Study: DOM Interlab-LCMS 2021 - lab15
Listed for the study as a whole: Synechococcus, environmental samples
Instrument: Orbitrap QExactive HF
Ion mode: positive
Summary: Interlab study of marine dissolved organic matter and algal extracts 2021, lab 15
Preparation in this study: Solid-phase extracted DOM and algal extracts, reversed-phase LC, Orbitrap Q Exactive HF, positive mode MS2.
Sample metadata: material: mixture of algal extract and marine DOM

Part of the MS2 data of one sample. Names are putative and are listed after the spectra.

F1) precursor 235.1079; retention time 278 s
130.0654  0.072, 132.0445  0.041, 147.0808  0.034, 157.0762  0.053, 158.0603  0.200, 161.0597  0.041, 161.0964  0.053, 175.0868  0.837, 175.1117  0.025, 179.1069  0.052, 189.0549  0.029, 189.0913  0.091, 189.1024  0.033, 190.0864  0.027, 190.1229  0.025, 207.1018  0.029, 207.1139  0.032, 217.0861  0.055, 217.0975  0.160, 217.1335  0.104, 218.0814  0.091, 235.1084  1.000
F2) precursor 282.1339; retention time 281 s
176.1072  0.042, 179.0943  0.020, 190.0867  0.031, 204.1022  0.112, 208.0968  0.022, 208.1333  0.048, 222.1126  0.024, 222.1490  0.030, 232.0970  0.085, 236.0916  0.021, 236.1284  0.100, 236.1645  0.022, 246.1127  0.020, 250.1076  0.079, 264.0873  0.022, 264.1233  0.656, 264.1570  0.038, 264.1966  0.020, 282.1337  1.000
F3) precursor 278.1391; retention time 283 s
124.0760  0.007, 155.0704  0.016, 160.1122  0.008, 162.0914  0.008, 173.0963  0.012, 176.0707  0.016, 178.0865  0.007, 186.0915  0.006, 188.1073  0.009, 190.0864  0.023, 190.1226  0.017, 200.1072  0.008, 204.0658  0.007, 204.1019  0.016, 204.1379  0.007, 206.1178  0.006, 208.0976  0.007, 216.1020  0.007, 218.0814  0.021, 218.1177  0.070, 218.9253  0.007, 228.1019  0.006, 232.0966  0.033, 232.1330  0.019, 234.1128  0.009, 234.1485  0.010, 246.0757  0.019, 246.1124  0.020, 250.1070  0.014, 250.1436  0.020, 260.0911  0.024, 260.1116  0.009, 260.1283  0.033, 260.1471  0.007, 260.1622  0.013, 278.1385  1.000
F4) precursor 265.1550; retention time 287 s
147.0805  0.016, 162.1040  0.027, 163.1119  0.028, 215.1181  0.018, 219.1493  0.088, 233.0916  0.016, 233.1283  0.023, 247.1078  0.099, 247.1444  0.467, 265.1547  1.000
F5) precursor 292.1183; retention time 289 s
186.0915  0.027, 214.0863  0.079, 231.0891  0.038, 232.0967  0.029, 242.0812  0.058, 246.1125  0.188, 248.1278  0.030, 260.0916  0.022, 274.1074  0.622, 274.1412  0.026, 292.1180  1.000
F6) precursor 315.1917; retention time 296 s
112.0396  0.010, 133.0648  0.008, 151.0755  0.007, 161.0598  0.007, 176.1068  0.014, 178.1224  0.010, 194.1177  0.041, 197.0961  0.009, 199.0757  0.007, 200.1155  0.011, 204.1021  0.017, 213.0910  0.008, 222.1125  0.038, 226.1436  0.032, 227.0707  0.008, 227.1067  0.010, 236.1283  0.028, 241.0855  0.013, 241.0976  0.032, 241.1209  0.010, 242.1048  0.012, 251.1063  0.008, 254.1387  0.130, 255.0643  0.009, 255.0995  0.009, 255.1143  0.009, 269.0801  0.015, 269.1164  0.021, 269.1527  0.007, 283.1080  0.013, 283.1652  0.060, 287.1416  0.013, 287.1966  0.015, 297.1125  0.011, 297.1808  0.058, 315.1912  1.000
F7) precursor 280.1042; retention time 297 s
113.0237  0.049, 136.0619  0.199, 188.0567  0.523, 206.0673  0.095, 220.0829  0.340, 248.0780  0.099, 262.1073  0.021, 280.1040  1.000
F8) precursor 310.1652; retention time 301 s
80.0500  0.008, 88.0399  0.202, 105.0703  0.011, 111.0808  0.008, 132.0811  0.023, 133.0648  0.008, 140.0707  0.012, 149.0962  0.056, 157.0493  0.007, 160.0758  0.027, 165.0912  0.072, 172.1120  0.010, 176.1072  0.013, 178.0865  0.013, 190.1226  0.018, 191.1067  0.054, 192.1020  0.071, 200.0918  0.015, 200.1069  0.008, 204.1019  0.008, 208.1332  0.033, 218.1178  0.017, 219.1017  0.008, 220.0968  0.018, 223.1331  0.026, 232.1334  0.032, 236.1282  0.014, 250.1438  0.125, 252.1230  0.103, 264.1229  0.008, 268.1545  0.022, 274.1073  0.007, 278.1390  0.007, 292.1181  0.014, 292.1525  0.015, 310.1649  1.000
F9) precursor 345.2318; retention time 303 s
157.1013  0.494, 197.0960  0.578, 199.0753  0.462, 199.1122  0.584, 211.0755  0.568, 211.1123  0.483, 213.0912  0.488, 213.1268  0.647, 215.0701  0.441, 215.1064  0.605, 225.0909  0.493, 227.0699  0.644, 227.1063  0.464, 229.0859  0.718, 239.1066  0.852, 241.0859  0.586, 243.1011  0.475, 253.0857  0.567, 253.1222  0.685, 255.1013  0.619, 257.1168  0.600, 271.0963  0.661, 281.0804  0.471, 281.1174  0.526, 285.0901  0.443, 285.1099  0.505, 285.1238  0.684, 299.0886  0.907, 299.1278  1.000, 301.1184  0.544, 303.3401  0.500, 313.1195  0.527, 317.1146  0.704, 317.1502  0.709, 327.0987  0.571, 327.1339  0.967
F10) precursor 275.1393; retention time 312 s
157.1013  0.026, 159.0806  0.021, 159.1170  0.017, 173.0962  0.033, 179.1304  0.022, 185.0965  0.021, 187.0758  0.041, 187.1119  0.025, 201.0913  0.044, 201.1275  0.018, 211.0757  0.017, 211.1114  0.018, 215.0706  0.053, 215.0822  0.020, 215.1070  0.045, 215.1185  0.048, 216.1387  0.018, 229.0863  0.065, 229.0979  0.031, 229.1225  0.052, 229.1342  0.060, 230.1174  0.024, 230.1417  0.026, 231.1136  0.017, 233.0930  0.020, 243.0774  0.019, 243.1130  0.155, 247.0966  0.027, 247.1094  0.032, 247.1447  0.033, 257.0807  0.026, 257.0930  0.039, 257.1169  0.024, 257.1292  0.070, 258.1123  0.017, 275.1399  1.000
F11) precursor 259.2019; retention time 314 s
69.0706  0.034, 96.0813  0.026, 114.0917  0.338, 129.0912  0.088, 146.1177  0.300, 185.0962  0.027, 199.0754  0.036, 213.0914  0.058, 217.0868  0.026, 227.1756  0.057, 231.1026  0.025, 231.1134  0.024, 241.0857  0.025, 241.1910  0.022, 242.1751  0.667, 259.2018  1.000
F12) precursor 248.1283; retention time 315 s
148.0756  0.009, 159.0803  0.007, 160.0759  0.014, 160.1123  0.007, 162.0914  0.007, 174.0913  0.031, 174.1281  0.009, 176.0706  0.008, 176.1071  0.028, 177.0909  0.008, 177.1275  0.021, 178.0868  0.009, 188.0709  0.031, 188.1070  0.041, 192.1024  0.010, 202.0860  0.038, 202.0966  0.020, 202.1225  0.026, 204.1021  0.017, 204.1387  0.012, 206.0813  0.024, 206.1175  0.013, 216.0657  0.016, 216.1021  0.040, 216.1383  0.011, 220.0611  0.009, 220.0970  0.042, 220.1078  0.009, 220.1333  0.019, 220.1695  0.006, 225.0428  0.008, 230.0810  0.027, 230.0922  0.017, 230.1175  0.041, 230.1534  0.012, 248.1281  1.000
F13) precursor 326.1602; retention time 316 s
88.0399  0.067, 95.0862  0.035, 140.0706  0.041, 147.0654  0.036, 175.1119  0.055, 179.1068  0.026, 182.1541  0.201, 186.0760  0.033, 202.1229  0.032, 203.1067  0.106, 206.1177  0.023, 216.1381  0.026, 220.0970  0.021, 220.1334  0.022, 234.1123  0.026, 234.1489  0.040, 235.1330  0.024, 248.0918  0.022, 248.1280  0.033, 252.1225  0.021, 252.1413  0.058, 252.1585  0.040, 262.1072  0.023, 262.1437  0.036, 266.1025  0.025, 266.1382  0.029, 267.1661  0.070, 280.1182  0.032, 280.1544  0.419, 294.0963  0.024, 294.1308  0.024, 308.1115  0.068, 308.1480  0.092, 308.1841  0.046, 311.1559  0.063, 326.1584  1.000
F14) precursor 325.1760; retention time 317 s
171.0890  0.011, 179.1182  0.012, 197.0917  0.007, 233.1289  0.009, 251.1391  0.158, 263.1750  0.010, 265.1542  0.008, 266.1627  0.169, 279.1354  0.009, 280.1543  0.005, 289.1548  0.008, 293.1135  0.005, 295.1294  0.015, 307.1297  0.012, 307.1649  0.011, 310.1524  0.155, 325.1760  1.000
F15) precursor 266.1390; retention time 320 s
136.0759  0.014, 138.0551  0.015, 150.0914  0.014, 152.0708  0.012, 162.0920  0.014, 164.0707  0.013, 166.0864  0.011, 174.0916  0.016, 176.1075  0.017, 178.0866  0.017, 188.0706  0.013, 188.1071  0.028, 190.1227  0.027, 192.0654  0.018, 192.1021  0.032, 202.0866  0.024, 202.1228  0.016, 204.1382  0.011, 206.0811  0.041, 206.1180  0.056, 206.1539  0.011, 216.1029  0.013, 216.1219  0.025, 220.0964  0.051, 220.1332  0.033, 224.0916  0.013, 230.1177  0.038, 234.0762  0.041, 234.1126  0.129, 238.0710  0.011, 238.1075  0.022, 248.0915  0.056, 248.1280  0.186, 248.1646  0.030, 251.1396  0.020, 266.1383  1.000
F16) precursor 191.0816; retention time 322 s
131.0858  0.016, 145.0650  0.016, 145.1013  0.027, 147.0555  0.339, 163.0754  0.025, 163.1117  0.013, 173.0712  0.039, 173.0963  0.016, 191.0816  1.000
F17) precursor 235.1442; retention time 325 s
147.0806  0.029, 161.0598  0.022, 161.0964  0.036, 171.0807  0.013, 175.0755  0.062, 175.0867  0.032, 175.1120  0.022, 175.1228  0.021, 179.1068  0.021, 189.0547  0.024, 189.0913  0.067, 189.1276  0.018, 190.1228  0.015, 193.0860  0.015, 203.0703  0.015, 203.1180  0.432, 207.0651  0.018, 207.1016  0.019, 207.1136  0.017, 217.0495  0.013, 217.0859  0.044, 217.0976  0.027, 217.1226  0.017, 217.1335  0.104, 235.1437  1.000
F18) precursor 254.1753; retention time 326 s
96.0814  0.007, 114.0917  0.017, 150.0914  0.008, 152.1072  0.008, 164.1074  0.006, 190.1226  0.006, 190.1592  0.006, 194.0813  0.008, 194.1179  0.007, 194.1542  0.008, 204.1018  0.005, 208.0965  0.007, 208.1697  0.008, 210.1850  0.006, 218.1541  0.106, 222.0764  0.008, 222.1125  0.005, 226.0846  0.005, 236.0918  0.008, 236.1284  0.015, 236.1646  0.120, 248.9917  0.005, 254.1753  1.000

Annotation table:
F1 (235.1079): The ion is C12H15N2O3+. (p = 1.00).
Fragment ions: 130.0654 = C9H8N+; 132.0445 = C8H6NO+; 147.0808 = C10H11O+ loss of C2H4N2O2; 157.0762 = C10H9N2+ loss of C2H6O3; 158.0603 = C10H8NO+ loss of C2H7NO2; 161.0597 = C10H9O2+ loss of C2H6N2O; 161.0964 = C11H13O+ loss of CH2N2O2; 175.0868 = C10H11N2O+ loss of C2H4O2; 179.1069 = C11H15O2+ loss of CN2O; 217.0975 = C12H13N2O2+ loss of H2O; 218.0814 = C12H12NO3+ loss of NH3; 235.1084 = precursor
F2 (282.1339): Ion C14H20NO5+, likely [M+H]+ of C14H19NO5; structure open. (p = 0.95).
Fragment ions: 176.1072 = C11H14NO+; 190.0867 = C11H12NO2+ loss of C3H8O3; 204.1022 = C12H14NO2+ loss of C2H6O3; 208.1333 = C12H18NO2+ loss of C2H2O3; 232.0970 = C13H14NO3+ loss of CH6O2; 236.1284 = C13H18NO3+ loss of CH2O2; 250.1076 = C13H16NO4+ loss of CH4O; 264.1233 = C14H18NO4+ loss of H2O; 282.1337 = precursor
F3 (278.1391): The ion is C15H20NO4+. (p = 1.00).
Fragment ions: 124.0760 = C7H10NO+; 155.0704 = C8H11O3+; 160.1122 = C11H14N+; 162.0914 = C10H12NO+; 173.0963 = C12H13O+; 176.0707 = C10H10NO2+; 178.0865 = C10H12NO2+; 186.0915 = C12H12NO+ loss of C3H8O3; 188.1073 = C12H14NO+ loss of C3H6O3; 190.0864 = C11H12NO2+ loss of C4H8O2; 190.1226 = C12H16NO+ loss of C3H4O3; 200.1072 = C13H14NO+ loss of C2H6O3; 204.0658 = C11H10NO3+ loss of C4H10O; 204.1019 = C12H14NO2+ loss of C3H6O2; 204.1379 = C13H18NO+ loss of C2H2O3; 206.1178 = C12H16NO2+ loss of C3H4O2; 208.0976 = C11H14NO3+ loss of C4H6O; 216.1020 = C13H14NO2+ loss of C2H6O2; 218.0814 = C12H12NO3+ loss of C3H8O; 218.1177 = C13H16NO2+ loss of C2H4O2; 228.1019 = C14H14NO2+ loss of CH6O2; 232.0966 = C13H14NO3+ loss of C2H6O; 232.1330 = C14H18NO2+ loss of CH2O2; 234.1128 = C13H16NO3+ loss of C2H4O; 234.1485 = C14H20NO2+ loss of CO2; 246.1124 = C14H16NO3+ loss of CH4O; 250.1070 = C13H16NO4+ loss of C2H4; 250.1436 = C14H20NO3+ loss of CO; 260.1283 = C15H18NO3+ loss of H2O; 278.1385 = precursor
F4 (265.1550): The ion is C14H21N2O3+. (p = 1.00).
Fragment ions: 163.1119 = C11H15O+; 219.1493 = C13H19N2O+ loss of CH2O2; 233.1283 = C13H17N2O2+ loss of CH4O; 247.1444 = C14H19N2O2+ loss of H2O; 265.1547 = precursor
Chance of each structure for C14H20N2O3 [M+H]+: CC(C)C(NC(=O)CNCc1ccccc1)C(=O)O, p=5%; Phenylalanylvaline, CC(C)C(NC(=O)C(N)Cc1ccccc1)C(=O)O, p=4%; Valylphenylalanine, CC(C)C(N)C(=O)NC(Cc1ccccc1)C(=O)O, p=4%; something else, p=87%
F5 (292.1183): The ion is C15H18NO5+. (p = 1.00).
Fragment ions: 186.0915 = C12H12NO+; 214.0863 = C13H12NO2+ loss of C2H6O3; 232.0967 = C13H14NO3+ loss of C2H4O2; 242.0812 = C14H12NO3+ loss of CH6O2; 246.1125 = C14H16NO3+ loss of CH2O2; 248.1278 = C14H18NO3+ loss of CO2; 274.1074 = C15H16NO4+ loss of H2O; 292.1180 = precursor
F6 (315.1917): Tentative composition C15H27N2O5+. (p = 0.56).
Fragment ions: 112.0396 = C5H6NO2+; 133.0648 = C9H9O+; 151.0755 = C9H11O2+; 161.0598 = C10H9O2+; 178.1224 = C11H16NO+; 194.1177 = C11H16NO2+; 197.0961 = C14H13O+; 204.1021 = C12H14NO2+; 222.1125 = C12H16NO3+ loss of C3H11NO2; 226.1436 = C12H20NO3+ loss of C3H7NO2; 236.1283 = C13H18NO3+ loss of C2H9NO2; 254.1387 = C13H20NO4+ loss of C2H7NO; 283.1652 = C14H23N2O4+ loss of CH4O; 287.1966 = C14H27N2O4+ loss of CO; 297.1808 = C15H25N2O4+ loss of H2O; 315.1912 = precursor
F7 (280.1042): Ion C11H14N5O4+, likely [M+H]+ of C11H13N5O4; structure open. Likely class: Carboxylic acids and derivatives.
Fragment ions: 113.0237 = C5H5O3+; 136.0619 = C5H6N5+; 188.0567 = C8H6N5O+ loss of C3H8O3; 206.0673 = C8H8N5O2+ loss of C3H6O2; 220.0829 = C9H10N5O2+ loss of C2H4O2; 248.0780 = C10H10N5O3+ loss of CH4O; 280.1040 = precursor
Chance of each structure for C11H13N5O4 [M+H]+: COC(=O)CC(Nc1ncnc2nc[nH]c12)C(=O)OC (in silico), p=17%; something else, p=83%
F8 (310.1652): The ion is C16H24NO5+.
Fragment ions: 88.0399 = C3H6NO2+; 105.0703 = C8H9+; 132.0811 = C9H10N+; 140.0707 = C7H10NO2+; 149.0962 = C10H13O+; 160.0758 = C10H10NO+; 165.0912 = C10H13O2+; 172.1120 = C12H14N+; 176.1072 = C11H14NO+; 178.0865 = C10H12NO2+; 190.1226 = C12H16NO+; 191.1067 = C12H15O2+; 192.1020 = C11H14NO2+; 200.0918 = C9H14NO4+; 208.1332 = C12H18NO2+; 218.1178 = C13H16NO2+ loss of C3H8O3; 220.0968 = C12H14NO3+ loss of C4H10O2; 223.1331 = C13H19O3+ loss of C3H5NO2; 232.1334 = C14H18NO2+ loss of C2H6O3; 236.1282 = C13H18NO3+ loss of C3H6O2; 250.1438 = C14H20NO3+ loss of C2H4O2; 252.1230 = C13H18NO4+ loss of C3H6O; 268.1545 = C14H22NO4+ loss of C2H2O; 310.1649 = precursor
F9 (345.2318): Unknown.
F10 (275.1393): The ion is C15H19N2O3+.
Fragment ions: 157.1013 = C12H13+; 159.0806 = C11H11O+; 159.1170 = C12H15+; 173.0962 = C12H13O+; 179.1304 = C11H17NO+•; 185.0965 = C13H13O+ loss of C2H6N2O2; 187.0758 = C12H11O2+ loss of C3H8N2O; 187.1119 = C13H15O+ loss of C2H4N2O2; 201.0913 = C13H13O2+ loss of C2H6N2O; 201.1275 = C14H17O+ loss of CH2N2O2; 211.0757 = C14H11O2+ loss of CH8N2O; 215.0706 = C13H11O3+ loss of C2H8N2; 215.0822 = C12H11N2O2+ loss of C3H8O; 215.1070 = C14H15O2+ loss of CH4N2O; 215.1185 = C13H15N2O+ loss of C2H4O2; 216.1387 = C14H18NO+ loss of CHNO2; 229.0863 = C14H13O3+ loss of CH6N2; 229.0979 = C13H13N2O2+ loss of C2H6O; 229.1342 = C14H17N2O+ loss of CH2O2; 230.1174 = C14H16NO2+ loss of CH3NO; 230.1417 = C14H18N2O+•; 231.1136 = C13H15N2O2+ loss of C2H4O; 233.0930 = C12H13N2O3+ loss of C3H6; 243.1130 = C14H15N2O2+ loss of CH4O; 247.1447 = C14H19N2O2+ loss of CO; 257.1292 = C15H17N2O2+ loss of H2O; 258.1123 = C15H16NO3+ loss of NH3; 275.1399 = precursor
F11 (259.2019): Ion C13H27N2O3+, likely [M+H]+ of C13H26N2O3; structure open. Likely class: Fatty Acyls. (p = 0.96).
Fragment ions: 69.0706 = C5H9+; 114.0917 = C6H12NO+; 129.0912 = C7H13O2+; 146.1177 = C7H16NO2+; 227.1756 = C12H23N2O2+ loss of CH4O; 242.1751 = C13H24NO3+ loss of NH3; 259.2018 = precursor
Chance of each structure for C13H26N2O3 [M+H]+: methyl 6-(6-aminohexanoylamino)hexanoate, COC(=O)CCCCCNC(=O)CCCCCN (in silico), p=21%; something else, p=79%
F12 (248.1283): The ion is C14H18NO3+. (p = 0.99).
Fragment ions: 148.0756 = C9H10NO+; 159.0803 = C11H11O+ loss of C3H7NO2; 160.0759 = C10H10NO+ loss of C4H8O2; 160.1123 = C11H14N+ loss of C3H4O3; 162.0914 = C10H12NO+ loss of C4H6O2; 174.0913 = C11H12NO+ loss of C3H6O2; 174.1281 = C12H16N+ loss of C2H2O3; 176.0706 = C10H10NO2+ loss of C4H8O; 176.1071 = C11H14NO+ loss of C3H4O2; 177.0909 = C11H13O2+ loss of C3H5NO; 177.1275 = C12H17O+ loss of C2HNO2; 178.0868 = C10H12NO2+ loss of C4H6O; 188.0709 = C11H10NO2+ loss of C3H8O; 188.1070 = C12H14NO+ loss of C2H4O2; 192.1024 = C11H14NO2+ loss of C3H4O; 202.0860 = C12H12NO2+ loss of C2H6O; 202.1225 = C13H16NO+ loss of CH2O2; 204.1021 = C12H14NO2+ loss of C2H4O; 204.1387 = C13H18NO+ loss of CO2; 206.0813 = C11H12NO3+ loss of C3H6; 206.1175 = C12H16NO2+ loss of C2H2O; 216.1021 = C13H14NO2+ loss of CH4O; 220.0970 = C12H14NO3+ loss of C2H4; 220.1333 = C13H18NO2+ loss of CO; 230.1175 = C14H16NO2+ loss of H2O; 248.1281 = precursor
F13 (326.1602): No confident match or formula.
F14 (325.1760): Ion C16H25N2O5+, likely [M+H]+ of C16H24N2O5; structure open.
Fragment ions: 179.1182 = C10H15N2O+; 233.1289 = C13H17N2O2+ loss of C3H8O3; 251.1391 = C13H19N2O3+ loss of C3H6O2; 266.1627 = C14H22N2O3+•; 279.1354 = C14H19N2O4+ loss of C2H6O; 289.1548 = C16H21N2O3+ loss of 2 H2O; 295.1294 = C14H19N2O5+ loss of C2H6; 307.1649 = C16H23N2O4+ loss of H2O; 310.1524 = C15H22N2O5+•; 325.1760 = precursor
Chance of each structure for C16H24N2O5 [M+H]+: COC1=C(NC2=CCCCC2)CC(O)(CO)CC1=NCC(=O)O (in silico), p=15%; something else, p=85%
F15 (266.1390): The ion is C14H20NO4+.
Fragment ions: 136.0759 = C8H10NO+; 138.0551 = C7H8NO2+; 150.0914 = C9H12NO+; 152.0708 = C8H10NO2+; 162.0920 = C10H12NO+; 164.0707 = C9H10NO2+; 166.0864 = C9H12NO2+; 174.0916 = C11H12NO+ loss of C3H8O3; 176.1075 = C11H14NO+ loss of C3H6O3; 178.0866 = C10H12NO2+ loss of C4H8O2; 188.0706 = C11H10NO2+ loss of C3H10O2; 188.1071 = C12H14NO+ loss of C2H6O3; 190.1227 = C12H16NO+ loss of C2H4O3; 192.0654 = C10H10NO3+ loss of C4H10O; 192.1021 = C11H14NO2+ loss of C3H6O2; 202.0866 = C12H12NO2+ loss of C2H8O2; 202.1228 = C13H16NO+ loss of CH2O2 + H2O; 204.1382 = C13H18NO+ loss of CH2O3; 206.0811 = C11H12NO3+ loss of C3H8O; 206.1180 = C12H16NO2+ loss of C2H4O2; 216.1029 = C13H14NO2+ loss of CH6O2; 220.0964 = C12H14NO3+ loss of C2H6O; 220.1332 = C13H18NO2+ loss of CH2O2; 224.0916 = C11H14NO4+ loss of C3H6; 230.1177 = C14H16NO2+ loss of 2 H2O; 234.1126 = C13H16NO3+ loss of CH4O; 238.1075 = C12H16NO4+ loss of C2H4; 248.1280 = C14H18NO3+ loss of H2O; 266.1383 = precursor
F16 (191.0816): The ion is C10H11N2O2+. (p = 1.00).
Fragment ions: 147.0555 = C8H7N2O+ loss of C2H4O; 173.0712 = C10H9N2O+ loss of H2O; 191.0816 = precursor
F17 (235.1442): Tentative composition C13H19N2O2+. (p = 0.84).
Fragment ions: 147.0806 = C10H11O+ loss of C3H8N2O; 161.0598 = C10H9O2+ loss of C3H10N2; 161.0964 = C11H13O+ loss of C2H6N2O; 175.0755 = C11H11O2+ loss of C2H8N2; 175.0867 = C10H11N2O+ loss of C3H8O; 175.1120 = C12H15O+ loss of CH4N2O; 175.1228 = C11H15N2+ loss of C2H4O2; 179.1068 = C11H15O2+ loss of C2H4N2; 189.0913 = C12H13O2+ loss of CH6N2; 203.1180 = C12H15N2O+ loss of CH4O; 217.1335 = C13H17N2O+ loss of H2O; 235.1437 = precursor
F18 (254.1753): Ion C14H24NO3+, likely [M+H]+ of C14H23NO3; structure open. (p = 0.84).
Fragment ions: 96.0814 = C6H10N+; 114.0917 = C6H12NO+; 150.0914 = C9H12NO+; 152.1072 = C9H14NO+; 164.1074 = C10H14NO+ loss of C4H10O2; 190.1226 = C12H16NO+ loss of C2H8O2; 190.1592 = C13H20N+ loss of CH2O2 + H2O; 194.1179 = C11H16NO2+ loss of C3H8O; 194.1542 = C12H20NO+ loss of C2H4O2; 208.1697 = C13H22NO+ loss of CH2O2; 210.1850 = C13H24NO+ loss of CO2; 218.1541 = C14H20NO+ loss of 2 H2O; 236.1646 = C14H22NO2+ loss of H2O; 254.1753 = precursor
